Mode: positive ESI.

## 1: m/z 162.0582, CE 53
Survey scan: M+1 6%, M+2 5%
57.987; 0.04 | 58.065; 1.00 [C3H8N+] | 58.995; 0.71 [C2H3S+] | 65.039; 0.02 | 73.011; 0.18 [C3H5S+ (loss of C3H7NO2)] | 76.022; 0.04 [C2H6NS+ (loss of C4H6O2)] | 82.065; 0.03 | 86.990; 0.14 [C3H3OS+ (loss of C3H9NO)] | 88.039; 0.08 [C3H6NO2+ (loss of C3H6S)] | 92.001; 0.03 | 99.026; 0.22 [C5H7S+ (loss of CH5NO2)] | 100.021; 0.02 | 105.001; 0.09 [C3H5O2S+ (loss of C3H7N)] | 116.053; 0.14 [C5H10NS+ (loss of CH2O2)] | 145.032; 0.15 [C6H9O2S+ (loss of NH3)] | 162.058; 0.47 [C6H12NO2S+ (precursor)]
Interpretation: Likely formula C6H11NO2S ([M+H]+, ion C6H12NO2S+). Likely class: Carboxylic acids and derivatives. Confidence 1.00. RT 3.4 min.
Chance of each structure for C6H11NO2S [M+H]+: CC1(C)NC(C(=O)O)CS1 0.29 | 2-ethyl-1,3-thiazolidine-4-carboxylic acid, CCC1NC(C(=O)O)CS1 0.24 | 6-methylthiomorpholine-3-carboxylic acid, CC1CNC(C(=O)O)CS1 0.04 | other 0.43

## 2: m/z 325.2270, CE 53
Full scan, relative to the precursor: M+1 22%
56.050; 0.03 [C3H6N+] | 58.066; 0.06 [C3H8N+] | 65.039; 0.15 [C5H5+] | 84.081; 0.15 [C5H10N+] | 86.096; 0.39 [C5H12N+] | 91.054; 1.00 [C7H7+ benzyl/tropylium] | 233.165; 0.06 [C14H21N2O+ (loss of C7H8)] | 325.227; 0.47 [C21H29N2O+ (precursor)]
Interpretation: Level 2: Denatonium | C21H29N2O | [M]+ | CC[N+](CC)(CC(=O)Nc1c(C)cccc1C)Cc1ccccc1. RT 3.4 min.

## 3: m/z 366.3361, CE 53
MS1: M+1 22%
53.003; 0.03 [C3HO+] | 53.039; 0.03 [C4H5+] | 55.055; 0.16 [C4H7+] | 65.039; 0.06 [C5H5+] | 67.054; 0.48 [C5H7+] | 69.070; 0.12 [C5H9+] | 73.028; 0.02 | 79.054; 0.15 [C6H7+] | 81.070; 0.32 [C6H9+] | 83.086; 0.05 [C6H11+] | 91.054; 0.04 [C7H7+] | 92.001; 0.02 | 93.070; 0.05 [C7H9+] | 95.049; 0.02 [C6H7O+] | 95.086; 0.21 [C7H11+] | 97.101; 0.02 | 99.044; 0.05 [C5H7O2+] | 107.085; 0.02 [C8H11+] | 109.101; 0.07 [C8H13+] | 307.263; 0.09 [C20H35O2+ (loss of C3H9N)] | 351.167; 0.01 | 366.337; 1.00 [C23H44NO2+ (precursor)]
Interpretation: Likely formula C23H44NO2 ([M]+, ion C23H44NO2+). Confidence 0.75. RT 3.5 min.

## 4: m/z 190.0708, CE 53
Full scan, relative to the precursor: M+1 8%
55.077; 0.02 | 56.050; 0.11 [C3H6N+] | 84.044; 1.00 [C4H6NO+] | 102.055; 0.17 [C4H8NO2+ (loss of C3H4O3)] | 130.050; 0.77 [C5H8NO3+ from *CC(NC(C)=O)C(=O)O] | 144.065; 0.03 [C6H10NO3+ (loss of CH2O2)] | 148.060; 0.10 [C5H10NO4+ (loss of C2H2O)]
Interpretation: [M+H]+ of N-acetyl-dl-glutamic acid (C7H11NO5); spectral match. CC(=O)NC(CCC(=O)O)C(=O)O. RT 3.5 min.

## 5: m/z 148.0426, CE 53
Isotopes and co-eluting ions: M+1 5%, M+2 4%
57.987; 0.04 | 58.995; 1.00 [C2H3S+ (loss of C3H7NO2)] | 60.045; 0.16 [C2H6NO+ (loss of C3H4OS)] | 64.928; 0.11 | 76.022; 0.09 [C2H6NS+ (loss of C3H4O2)] | 84.045; 0.07 [C4H6NO+ (loss of CH4OS)] | 85.011; 0.40 [C4H5S+ (loss of CH5NO2)] | 86.990; 0.14 [C3H3OS+ (loss of C2H7NO)] | 88.039; 0.11 [C3H6NO2+ (loss of C2H4S)] | 92.001; 0.07 | 102.037; 0.21 [C4H8NS+ (loss of CH2O2)] | 105.001; 0.12 [C3H5O2S+ (loss of C2H5N)] | 105.051; 0.04 | 106.050; 0.23 | 131.016; 0.26 [C5H7O2S+ (loss of NH3)] | 148.043; 0.22 [C5H10NO2S+ (precursor)]
Interpretation: The ion is C5H10NO2S+. Confidence 1.00. RT 3.6 min.

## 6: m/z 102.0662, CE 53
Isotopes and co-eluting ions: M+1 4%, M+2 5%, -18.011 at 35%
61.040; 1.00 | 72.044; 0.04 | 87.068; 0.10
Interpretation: The ion is C3H8N3O+. Confidence 1.00. RT 3.6 min.

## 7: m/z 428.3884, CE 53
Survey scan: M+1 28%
55.055; 0.04 [C4H7+] | 69.070; 0.04 [C5H9+] | 79.055; 0.04 [C6H7+] | 81.070; 0.03 [C6H9+] | 84.081; 0.04 [C5H10N+] | 91.054; 0.08 [C7H7+] | 93.070; 0.02 [C7H9+] | 95.049; 0.03 [C6H7O+] | 96.081; 0.03 [C6H10N+] | 105.070; 0.05 [C8H9+] | 110.097; 0.05 [C7H12N+] | 117.070; 0.02 [C9H9+] | 119.086; 0.03 [C9H11+] | 128.062; 0.03 [C10H8+•] | 129.070; 0.04 [C10H9+] | 141.070; 0.02 [C11H9+] | 142.078; 0.03 [C11H10+•] | 157.102; 0.04 [C12H13+] | 224.238; 0.06 [C15H30N+] | 260.201; 0.11 [C17H26NO+] | 400.359; 0.03 | 428.389; 1.00 [C29H50NO+ (precursor)]
Interpretation: Level 4: C29H49NO | [M+H]+. RT 3.6 min.

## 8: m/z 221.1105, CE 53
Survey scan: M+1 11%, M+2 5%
53.002; 0.02 | 58.065; 0.02 [C3H8N+] | 62.006; 0.05 [CH4NS+] | 71.990; 0.14 [C2H2NS+] | 73.011; 0.04 [C3H5S+] | 79.054; 0.04 | 90.037; 0.26 [C3H8NS+] | 92.002; 0.02 | 95.049; 0.05 | 103.054; 0.04 [C8H7+] | 105.070; 0.07 [C8H9+ from *c1c(C)cccc1C] | 106.065; 0.04 [C7H8N+] | 107.887; 0.02 | 120.081; 0.05 [C8H10N+ from *Nc1c(C)cccc1C] | 121.089; 0.04 [C8H11N+•] | 131.073; 0.02 | 147.091; 0.04 [C9H11N2+ (loss of C3H6S)] | 164.053; 0.09 [C9H10NS+ (loss of C3H7N)] | 221.111; 1.00 [C12H17N2S+ (precursor)]
Interpretation: [M+H]+, C12H16N2S, c1(NC2=NCCCS2)c(C)cccc1C, Xylazine [level 2]. RT 3.7 min.

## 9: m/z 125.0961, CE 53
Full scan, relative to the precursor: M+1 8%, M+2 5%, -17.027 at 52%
55.054; 0.16 [C4H7+ (loss of C4H6O)] | 69.034; 0.07 [C4H5O+ (loss of C4H8)] | 79.054; 0.11 [C6H7+ (loss of C2H6O)] | 81.070; 0.07 [C6H9+ (loss of C2H4O)] | 83.049; 0.10 [C5H7O+ (loss of C3H6)] | 84.045; 0.13 | 91.054; 0.11 [C7H7+ (loss of CH6O)] | 92.001; 0.08 | 94.995; 0.05 | 95.049; 0.06 [C6H7O+ (loss of C2H6)] | 107.085; 0.37 [C8H11+ (loss of H2O)] | 125.096; 1.00 [C8H13O+ (precursor)]
Interpretation: Likely formula C8H12O ([M+H]+, ion C8H13O+). Confidence 0.97. RT 3.7 min.
Chance of each structure for C8H12O [M+H]+: 6-Methyl-3,5-heptadien-2-one, CC(=O)C=CC=C(C)C 0.06 | 3,6-dimethylcyclohex-2-en-1-one, CC1=CC(=O)C(C)CC1 0.05 | 2,4-Octadienal, CCCC=CC=CC=O 0.05 | 2-methylhepta-2,5-dien-4-one, CC=CC(=O)C=C(C)C 0.04 | 4-methylhepta-3,5-dien-2-one, CC=CC(C)=CC(C)=O 0.04 | other 0.76

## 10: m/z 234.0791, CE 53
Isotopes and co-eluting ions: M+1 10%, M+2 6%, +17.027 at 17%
55.943; 0.02 | 67.054; 0.08 [C5H7+] | 82.065; 0.04 [C5H8N+] | 91.055; 0.03 | 92.001; 0.10 | 94.065; 0.03 | 95.085; 0.03 | 96.081; 0.06 [C6H10N+] | 109.101; 0.07 [C8H13+] | 110.060; 0.05 [C6H8NO+] | 112.076; 0.03 | 112.112; 0.08 [C7H14N+] | 131.099; 0.02 | 136.112; 0.08 [C9H14N+ (loss of H2O4S)] | 137.096; 0.03 | 154.123; 1.00 [C9H16NO+ (loss of SO3)] | 171.052; 0.02
Interpretation: Tentative composition C9H16NO4S+. Confidence 0.60. RT 3.7 min.

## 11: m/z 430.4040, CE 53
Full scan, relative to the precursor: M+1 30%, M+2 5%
55.055; 0.05 [C4H7+] | 57.070; 0.02 [C4H9+] | 67.054; 0.03 [C5H7+] | 69.070; 0.04 [C5H9+] | 79.054; 0.05 [C6H7+] | 81.070; 0.03 [C6H9+] | 84.081; 0.04 [C5H10N+] | 91.054; 0.07 [C7H7+] | 93.070; 0.03 [C7H9+] | 95.086; 0.02 [C7H11+] | 105.070; 0.07 [C8H9+] | 108.081; 0.02 [C7H10N+] | 110.096; 0.05 [C7H12N+] | 119.086; 0.03 [C9H11+] | 122.096; 0.02 [C8H12N+] | 131.085; 0.02 [C10H11+] | 136.113; 0.02 [C9H14N+] | 187.148; 0.04 [C14H19+] | 222.186; 0.02 [C14H24NO+] | 224.238; 0.08 [C15H30N+] | 262.216; 0.10 [C17H28NO+] | 430.405; 1.00 [C29H52NO+ (precursor)]
Interpretation: Ion C29H52NO+; neutral C29H51NO, RDBE 5; structure open. RT 3.8 min.

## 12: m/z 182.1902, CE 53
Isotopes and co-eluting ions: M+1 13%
54.918; 0.05 | 55.055; 0.40 [C4H7+] | 83.086; 0.32 [C6H11+ (loss of C6H13N)] | 92.000; 0.10 | 92.006; 0.14 | 100.112; 0.18 [C6H14N+ (loss of C6H10)] | 182.190; 1.00 [C12H24N+ (precursor)]
Interpretation: The ion is C12H24N+. Likely class: Organonitrogen compounds. Confidence 1.00. RT 3.8 min.

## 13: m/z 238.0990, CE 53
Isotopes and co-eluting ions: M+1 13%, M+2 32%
67.054; 0.03 [C5H7+] | 89.039; 0.07 | 92.001; 0.04 | 99.000; 0.04 | 115.054; 0.07 [C9H7+] | 116.062; 0.07 | 125.015; 1.00 [C7H6Cl+ chlorobenzyl] | 128.062; 0.08 | 129.070; 0.05 [C10H9+] | 151.031; 0.02 [C9H8Cl+ (loss of C4H9NO)] | 152.027; 0.03 [C8H7ClN+ (loss of C5H10O)] | 153.070; 0.03 | 163.031; 0.08 [C10H8Cl+ (loss of C3H9NO)] | 165.010; 0.03 [C9H6ClO+ (loss of C4H11N)] | 179.062; 0.11 [C11H12Cl+ (loss of C2H5NO)] | 189.047; 0.02 [C12H10Cl+ (loss of CH7NO)] | 207.057; 0.11 [C12H12ClO+ (loss of CH5N)] | 220.089; 0.10 [C13H15ClN+ (loss of H2O)] | 238.099; 0.39 [C13H17ClNO+ (precursor)]
Interpretation: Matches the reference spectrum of Ketamine. Formula C13H16ClNO, ion [M+H]+, structure CNC1(c2ccccc2Cl)CCCCC1=O. RT 3.9 min.

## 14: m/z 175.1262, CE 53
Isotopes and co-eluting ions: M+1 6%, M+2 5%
75.026; 1.00 [C3H7S+] | 84.081; 0.03 | 92.004; 0.03 | 175.126; 0.25 [C8H19N2S+ (precursor)]
Interpretation: Likely formula C8H18N2S ([M+H]+, ion C8H19N2S+). Confidence 0.99. RT 3.9 min.

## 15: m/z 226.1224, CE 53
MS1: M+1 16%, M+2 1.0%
91.054; 0.02 [C7H7+] | 92.003; 0.03 | 103.054; 0.02 [C8H7+] | 115.054; 0.02 [C9H7+] | 128.062; 0.08 [C10H8+•] | 129.070; 0.15 [C10H9+ (loss of C5H7NO)] | 141.070; 0.01 [C11H9+ (loss of C4H7NO)] | 145.065; 0.01 [C10H9O+ (loss of C5H7N)] | 155.061; 0.01 | 155.073; 0.01 | 156.081; 0.01 [C11H10N+ (loss of C4H6O)] | 165.070; 0.01 [C13H9+ (loss of C2H7NO)] | 166.078; 0.01 | 168.081; 0.01 [C12H10N+ (loss of C3H6O)] | 170.097; 0.03 [C12H12N+ (loss of C3H4O)] | 192.081; 0.03 [C14H10N+ (loss of CH6O)] | 193.088; 0.04 [C14H11N+•] | 198.092; 0.03 [C13H12NO+ (loss of C2H4)] | 206.097; 0.02 | 210.092; 0.02 [C14H12NO+ (loss of CH4)] | 224.107; 0.01 | 226.123; 1.00 [C15H16NO+ (precursor)]
Interpretation: Likely formula C15H15NO ([M+H]+, ion C15H16NO+). Confidence 0.84. RT 4.0 min.

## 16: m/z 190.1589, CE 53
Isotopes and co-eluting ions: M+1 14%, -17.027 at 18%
53.002; 0.03 | 57.070; 0.03 | 65.039; 0.06 [C5H5+] | 67.054; 0.06 [C5H7+] | 69.070; 0.40 [C5H9+] | 79.054; 0.05 [C6H7+] | 91.054; 1.00 [C7H7+ (loss of C6H13N)] | 91.999; 0.05 | 92.005; 0.06 | 95.049; 0.03 | 95.086; 0.30 [C7H11+ (loss of C6H9N)] | 103.054; 0.03 | 105.070; 0.23 [C8H9+ (loss of C5H11N)] | 115.054; 0.11 | 117.070; 0.22 [C9H9+ (loss of C4H11N)] | 131.086; 0.18 [C10H11+ (loss of C3H9N)] | 136.949; 0.02 | 148.042; 0.03 | 149.047; 0.03 | 173.133; 0.08 [C13H17+ (loss of NH3)]
Interpretation: The ion is C13H20N+. Confidence 1.00. RT 4.1 min.

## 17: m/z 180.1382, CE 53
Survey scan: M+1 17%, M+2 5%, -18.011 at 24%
79.054; 0.11 [C6H7+] | 92.001; 0.10 | 92.005; 0.08 | 121.088; 0.20 [C8H11N+•] | 121.097; 0.06 | 132.081; 0.09 [C9H10N+ (loss of C2H8O)] | 146.097; 0.33 [C10H12N+ (loss of CH6O)] | 162.128; 1.00 [C11H16N+ (loss of H2O)] | 180.139; 0.26 [C11H18NO+ (precursor)]
Interpretation: The ion is C11H18NO+. Confidence 1.00. RT 4.1 min.

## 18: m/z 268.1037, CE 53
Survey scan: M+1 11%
70.065; 0.04 | 84.081; 0.03 | 92.025; 0.02 [C4H2N3+] | 94.040; 0.02 [C4H4N3+] | 119.035; 0.14 [C5H3N4+] | 136.062; 1.00 [C5H6N5+ protonated adenine] | 137.046; 0.08 [C5H5N4O+] | 268.104; 0.16 [C10H14N5O4+ (precursor)]
Interpretation: Neutral formula C10H13N5O4 ([M+H]+); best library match Adenosine, SMILES Nc1ncnc2c1ncn2C1OC(CO)C(O)C1O. RT 4.2 min.

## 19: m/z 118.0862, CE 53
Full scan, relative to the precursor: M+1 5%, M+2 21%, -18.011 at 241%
58.065; 0.27 [C3H8N+ (loss of C2H4O2)] | 72.081; 1.00 [C4H10N+ (loss of CH2O2)] | 73.028; 0.56 [C3H5O2+ (loss of C2H7N)] | 73.930; 0.16 | 92.003; 0.54 | 118.086; 0.34 [C5H12NO2+ (precursor)]
Interpretation: The ion is C5H12NO2+. Likely class: Carboxylic acids and derivatives. Confidence 1.00. RT 4.2 min.

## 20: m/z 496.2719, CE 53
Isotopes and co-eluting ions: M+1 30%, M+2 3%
55.055; 0.10 [C4H7+] | 67.054; 0.18 [C5H7+] | 79.054; 0.21 [C6H7+] | 81.070; 0.16 [C6H9+] | 91.054; 0.41 [C7H7+] | 93.070; 0.17 [C7H9+] | 95.049; 0.10 [C6H7O+] | 95.086; 0.11 [C7H11+] | 105.070; 0.27 [C8H9+] | 107.086; 0.12 [C8H11+] | 119.085; 0.15 [C9H11+] | 126.022; 0.45 [C2H8NO3S+] | 128.062; 0.11 [C10H8+•] | 129.070; 0.12 [C10H9+] | 131.085; 0.10 [C10H11+] | 133.101; 0.11 [C10H13+] | 143.085; 0.09 [C11H11+] | 145.101; 0.11 [C11H13+] | 155.086; 0.09 [C12H11+] | 159.117; 0.09 [C12H15+] | 478.261; 0.19 [C26H40NO5S+ (loss of H2O)] | 496.272; 1.00 [C26H42NO6S+ (precursor)]
Interpretation: Level 4: C26H42NO6S+. RT 4.3 min.

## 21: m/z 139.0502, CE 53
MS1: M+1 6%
61.063; 0.03 | 66.034; 0.20 [C4H4N+ (loss of C2H3NO2)] | 68.050; 0.06 [C4H6N+ (loss of C2HNO2)] | 92.003; 0.05 | 93.045; 0.77 [C5H5N2+ (loss of CH2O2)] | 95.061; 0.19 [C5H7N2+ (loss of CO2)] | 97.039; 0.04 [C4H5N2O+ (loss of C2H2O)] | 98.060; 0.11 | 105.972; 0.04 | 121.040; 1.00 [C6H5N2O+ (loss of H2O)] | 139.050; 0.92 [C6H7N2O2+ (precursor)]
Interpretation: Urocanic acid, C6H6N2O2, [M+H]+, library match (level 2). SMILES O=C(O)C=Cc1cnc[nH]1. RT 4.3 min.

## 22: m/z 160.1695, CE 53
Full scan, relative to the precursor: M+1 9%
55.055; 0.28 [C4H7+] | 71.086; 0.37 [C5H11+ (loss of C4H11NO)] | 73.065; 0.27 [C4H9O+ (loss of C5H13N)] | 81.954; 0.08 | 88.112; 1.00 [C5H14N+ (loss of C4H8O)] | 92.005; 0.12 | 111.852; 0.09 | 160.170; 0.78 [C9H22NO+ (precursor)]
Interpretation: Likely formula C9H21NO ([M+H]+, ion C9H22NO+). Confidence 0.99. RT 4.3 min.
Chance of each structure for C9H21NO [M+H]+: CCCC(C)NC(C)(C)CO (in silico) 0.16 | 2-methyl-2-(2-methylbutylamino)propan-1-ol, CCC(C)CNC(C)(C)CO 0.10 | 2-methyl-2-(3-methylbutylamino)propan-1-ol, CC(C)CCNC(C)(C)CO 0.08 | 2-methyl-2-(pentylamino)propan-1-ol, CCCCCNC(C)(C)CO 0.07 | other 0.59

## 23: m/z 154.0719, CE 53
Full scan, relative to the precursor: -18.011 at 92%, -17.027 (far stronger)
55.029; 0.03 | 82.040; 0.03 | 94.040; 0.05 [C4H4N3+ (loss of CH4N2O)] | 110.035; 0.11 [C4H4N3O+ (loss of CH4N2)] | 119.035; 0.10 [C5H3N4+ (loss of H2O + NH3)] | 137.046; 1.00 [C5H5N4O+ (loss of NH3)]
Interpretation: The ion is C5H8N5O+. Confidence 0.99. RT 4.5 min.
Chance of each structure for C5H4N4O [M+NH4]+: Hypoxanthine, Oc1ncnc2nc[nH]c12 0.30 | other 0.70

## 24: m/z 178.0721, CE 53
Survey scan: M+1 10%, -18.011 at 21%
55.029; 0.07 [C2H3N2+] | 67.029; 0.03 | 82.040; 0.06 [C3H4N3+ (loss of C4H4N2O)] | 92.024; 0.03 | 94.040; 0.07 [C4H4N3+ (loss of C3H4N2O)] | 110.035; 0.14 [C4H4N3O+ (loss of C3H4N2)] | 119.035; 0.13 [C5H3N4+ (loss of C2H5NO)] | 137.046; 1.00 [C5H5N4O+ (loss of C2H3N)]
Interpretation: The ion is C7H8N5O+. Confidence 1.00. RT 4.5 min.

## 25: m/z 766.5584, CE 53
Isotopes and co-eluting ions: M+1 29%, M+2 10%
55.055; 0.23 [C4H7+] | 57.070; 0.19 [C4H9+] | 67.054; 0.20 [C5H7+] | 69.070; 0.14 [C5H9+] | 71.086; 0.08 [C5H11+] | 79.054; 0.09 [C6H7+] | 81.070; 0.15 [C6H9+] | 83.086; 0.10 [C6H11+] | 92.003; 0.20 | 95.086; 0.14 [C7H11+] | 97.101; 0.04 [C7H13+] | 98.984; 0.06 [H4O4P+] | 106.888; 0.04 | 109.102; 0.05 [C8H13+] | 121.101; 0.04 | 128.872; 0.04 | 274.120; 0.04 | 373.013; 0.03 | 428.250; 0.04 | 471.245; 0.03 | 472.661; 0.04 | 577.519; 1.00 [C37H69O4+]
Interpretation: PG 34:1, C40H77O10P, [M+NH4]+; phosphatidylglycerol (or its isomer BMP) by its class-specific fragments. Only the total of carbons and double bonds is known. RT 4.6 min.

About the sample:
Acquired on: Thermo Q Exactive Orbitrap
Preparation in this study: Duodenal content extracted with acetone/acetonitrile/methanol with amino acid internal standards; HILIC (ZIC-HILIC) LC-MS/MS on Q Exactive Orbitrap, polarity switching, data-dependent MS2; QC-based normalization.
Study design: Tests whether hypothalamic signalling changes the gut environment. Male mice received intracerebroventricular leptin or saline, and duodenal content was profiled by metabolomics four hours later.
Run details: run type: pooled QC; chromatography: HILIC; Merck SeQuant ZIC-HILIC (150 x 2.1 mm, 5 µm); material: Duodenum; treatment group: Quality Control
Title: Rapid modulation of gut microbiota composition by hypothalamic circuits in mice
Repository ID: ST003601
